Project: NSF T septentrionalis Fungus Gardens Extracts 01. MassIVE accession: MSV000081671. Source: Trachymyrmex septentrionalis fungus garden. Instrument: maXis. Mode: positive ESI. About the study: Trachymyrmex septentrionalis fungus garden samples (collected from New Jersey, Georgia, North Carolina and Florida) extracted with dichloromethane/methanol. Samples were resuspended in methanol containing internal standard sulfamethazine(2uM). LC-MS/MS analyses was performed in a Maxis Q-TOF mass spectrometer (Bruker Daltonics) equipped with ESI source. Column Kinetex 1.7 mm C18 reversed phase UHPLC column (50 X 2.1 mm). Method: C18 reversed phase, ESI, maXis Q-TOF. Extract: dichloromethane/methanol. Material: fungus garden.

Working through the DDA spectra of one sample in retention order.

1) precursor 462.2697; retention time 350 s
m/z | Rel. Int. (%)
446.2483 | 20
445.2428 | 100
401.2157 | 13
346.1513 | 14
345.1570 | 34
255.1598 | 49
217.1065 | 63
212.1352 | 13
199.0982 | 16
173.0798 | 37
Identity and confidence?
Main product ions: 445.2428 C22H37O9+, 255.1598 C14H23O4+, 217.1065 C10H17O5+, 173.0798 C8H13O4+. C22H40NO9+; most likely C22H36O9 as [M+NH4]+. No structure assigned. Likely class: Carboxylic acids and derivatives.

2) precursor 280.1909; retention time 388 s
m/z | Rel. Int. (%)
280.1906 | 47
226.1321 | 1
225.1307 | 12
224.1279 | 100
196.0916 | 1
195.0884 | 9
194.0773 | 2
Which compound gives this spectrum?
C16H26NO3+; most likely C16H25NO3 as [M+H]+. No structure assigned.

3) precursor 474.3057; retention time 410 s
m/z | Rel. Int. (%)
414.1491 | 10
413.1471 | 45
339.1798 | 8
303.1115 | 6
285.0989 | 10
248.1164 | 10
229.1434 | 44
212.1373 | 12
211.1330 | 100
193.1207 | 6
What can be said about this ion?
Assigned ions: 229.1434 C12H21O4+, 211.1330 C12H19O3+. C24H44NO8+; most likely C24H40O8 as [M+NH4]+. No structure assigned.

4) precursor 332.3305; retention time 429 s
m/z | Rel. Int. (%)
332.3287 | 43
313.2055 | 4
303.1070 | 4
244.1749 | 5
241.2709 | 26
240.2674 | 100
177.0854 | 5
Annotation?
Benzyl-dimethyl-tetradecylammonium, CCCCCCCCCCCCCC[N+](C)(C)Cc1ccccc1 or a close isomer (C23H42N, [M]+). Likely class: Benzene and substituted derivatives.
Ranked candidates for C23H42N [M]+: Benzyl-dimethyl-tetradecylammonium, CCCCCCCCCCCCCC[N+](C)(C)Cc1ccccc1: 0.96; something else: 0.04

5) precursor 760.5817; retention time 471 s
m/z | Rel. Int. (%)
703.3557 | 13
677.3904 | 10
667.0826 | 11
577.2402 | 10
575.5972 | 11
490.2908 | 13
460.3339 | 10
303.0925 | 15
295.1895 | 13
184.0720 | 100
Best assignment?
Peaks explained: 490.2908 C24H45NO7P+, 295.1895 C17H27O4+. Fragments are those of a phosphatidylcholine. Mass fits PC 34:1, C42H82NO8P, as [M+H]+. Only the total of carbons and double bonds is known.

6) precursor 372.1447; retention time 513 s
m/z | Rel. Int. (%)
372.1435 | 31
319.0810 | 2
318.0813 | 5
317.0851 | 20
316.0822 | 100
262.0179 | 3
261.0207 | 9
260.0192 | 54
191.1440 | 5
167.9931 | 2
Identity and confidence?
Assigned ions: 316.0822 C17H18NOS2+, 260.0192 C13H10NOS2+. C21H26NOS2+; most likely C21H25NOS2 as [M+H]+. No structure assigned. Likely class: Benzothiazoles.
Ranked candidates for C21H25NOS2 [M+H]+: CC(C)(C)c1cc(Sc2nc3ccccc3s2)cc(C(C)(C)C)c1O (in silico): 0.19; CC(C)(C)c1cc(Sc2nc3ccccc3s2)c(O)c(C(C)(C)C)c1 (in silico): 0.04; something else: 0.77

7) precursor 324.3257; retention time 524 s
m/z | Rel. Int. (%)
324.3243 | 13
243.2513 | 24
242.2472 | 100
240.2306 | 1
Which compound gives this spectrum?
C21H42NO+; most likely C21H41NO as [M+H]+. No structure assigned.
Ranked candidates for C21H41NO [M+H]+: CCCCCCCCCCCCCCC(=O)NC1CCCCC1 (in silico): 0.23; something else: 0.77

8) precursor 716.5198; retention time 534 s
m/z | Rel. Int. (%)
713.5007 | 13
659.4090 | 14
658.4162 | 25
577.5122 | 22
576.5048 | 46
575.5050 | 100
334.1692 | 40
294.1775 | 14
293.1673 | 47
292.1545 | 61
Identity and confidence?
Fragment formulas: 575.5050 C37H67O4+, 292.1545 C16H22NO4+. Fragments are those of a phosphatidylethanolamine. Mass fits PE 34:2, C39H74NO8P, as [M+H]+.

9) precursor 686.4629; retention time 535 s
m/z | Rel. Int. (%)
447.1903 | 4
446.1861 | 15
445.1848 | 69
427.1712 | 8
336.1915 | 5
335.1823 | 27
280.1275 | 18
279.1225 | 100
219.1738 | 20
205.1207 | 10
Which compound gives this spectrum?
Fragment formulas: 445.1848 C24H29O8+, 279.1225 C15H19O5+, 219.1738 C15H23O+. C40H64NO8+; most likely C40H60O8 as [M+NH4]+. No structure assigned. Likely class: Benzene and substituted derivatives.
Ranked candidates for C40H60O8 [M+NH4]+: CC(COC=O)(COC(=O)CCc1cc(C(C)(C)C)c(O)c(C(C)(C)C)c1)COC(=O)CCc1cc(C(C)(C)C)c(O)c(C(C)(C)C)c1: 0.08; CC(C)(C)c1cc(CCC(=O)OCC2(COC(=O)CCc3cc(C(C)(C)C)c(O)c(C(C)(C)C)c3)COCOC2)cc(C(C)(C)C)c1O (in silico): 0.04; something else: 0.88

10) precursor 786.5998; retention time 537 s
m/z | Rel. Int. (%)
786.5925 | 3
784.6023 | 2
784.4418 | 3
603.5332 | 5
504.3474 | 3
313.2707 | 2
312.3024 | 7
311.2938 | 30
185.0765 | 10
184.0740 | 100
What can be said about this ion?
Main product ions: 603.5332 C39H71O4+, 311.2938 C20H39O2+, 184.0740 C5H15NO4P+. PC 36:2, C44H84NO8P, [M+H]+; phosphatidylcholine by its class-specific fragments.

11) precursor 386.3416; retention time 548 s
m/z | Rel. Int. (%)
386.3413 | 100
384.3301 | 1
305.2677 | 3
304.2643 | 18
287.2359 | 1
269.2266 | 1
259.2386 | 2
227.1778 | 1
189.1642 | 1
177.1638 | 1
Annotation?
Fragment formulas: 304.2643 C20H34NO+, 189.1642 C14H21+, 177.1638 C13H21+. C26H44NO+; most likely C26H43NO as [M+H]+. No structure assigned.
Ranked candidates for C26H43NO [M+H]+: CC1CCC2C(CCC3C2CCC2(C)C(C(=O)NC4CCCCC4)CCC32)C1: 0.05; CCC1(C)CC=C2C(CCC3C(C)(C(=O)NC4CCCCC4)CCCC23C)C1 (in silico): 0.05; C=C1CCC2C(CC)(CCC3C(C)(C(=O)NC4CCCCC4)CCCC23C)C1: 0.03; something else: 0.87

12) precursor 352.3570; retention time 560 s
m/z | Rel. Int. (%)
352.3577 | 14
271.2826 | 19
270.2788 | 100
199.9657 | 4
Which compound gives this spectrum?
C23H46NO+; most likely C23H45NO as [M+H]+. No structure assigned.
Ranked candidates for C23H45NO [M+H]+: N-cyclohexylheptadecanamide, CCCCCCCCCCCCCCCCC(=O)NC1CCCCC1: 0.25; CCCCCCCCCCCCCCCC(=O)N(C)C1CCCCC1 (in silico): 0.04; something else: 0.71

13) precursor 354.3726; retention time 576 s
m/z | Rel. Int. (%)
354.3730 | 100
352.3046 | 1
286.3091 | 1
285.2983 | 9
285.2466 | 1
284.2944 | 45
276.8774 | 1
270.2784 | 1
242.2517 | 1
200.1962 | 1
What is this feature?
C23H48NO+; most likely C23H47NO as [M+H]+. No structure assigned.

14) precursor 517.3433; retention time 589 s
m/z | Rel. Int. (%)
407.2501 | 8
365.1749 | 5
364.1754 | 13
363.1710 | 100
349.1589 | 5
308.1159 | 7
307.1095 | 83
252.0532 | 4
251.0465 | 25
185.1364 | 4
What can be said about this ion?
Assigned ions: 363.1710 C20H28O4P+, 307.1095 C16H20O4P+. C31H50O4P+; most likely C31H49O4P as [M+H]+. No structure assigned. Likely class: Organic phosphoric acids and derivatives.
Ranked candidates for C31H49O4P [M+H]+: CC(C)OP(=O)(Oc1ccc(C(C)(C)C)cc1C(C)(C)C)Oc1ccc(C(C)(C)C)cc1C(C)(C)C (in silico): 0.14; CCCOP(=O)(Oc1ccc(C(C)(C)C)cc1C(C)(C)C)Oc1ccc(C(C)(C)C)cc1C(C)(C)C (in silico): 0.06; something else: 0.80

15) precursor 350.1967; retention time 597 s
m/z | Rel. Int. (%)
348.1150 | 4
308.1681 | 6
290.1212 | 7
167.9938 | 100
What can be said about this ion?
The ion is C20H32NS2+.
Ranked candidates for C20H31NS2 [M+H]+: 2-(2-pentyloctylsulfanyl)-1,3-benzothiazole, CCCCCCC(CCCCC)CSc1nc2ccccc2s1: 0.18; something else: 0.82

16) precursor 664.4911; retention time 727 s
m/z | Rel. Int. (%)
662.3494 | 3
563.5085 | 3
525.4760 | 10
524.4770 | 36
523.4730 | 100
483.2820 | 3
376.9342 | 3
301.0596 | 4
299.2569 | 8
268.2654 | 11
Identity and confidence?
Peaks explained: 523.4730 C33H63O4+, 299.2569 C18H35O3+. phosphatidylethanolamine; PE 30:0; C35H70NO8P; [M+H]+.
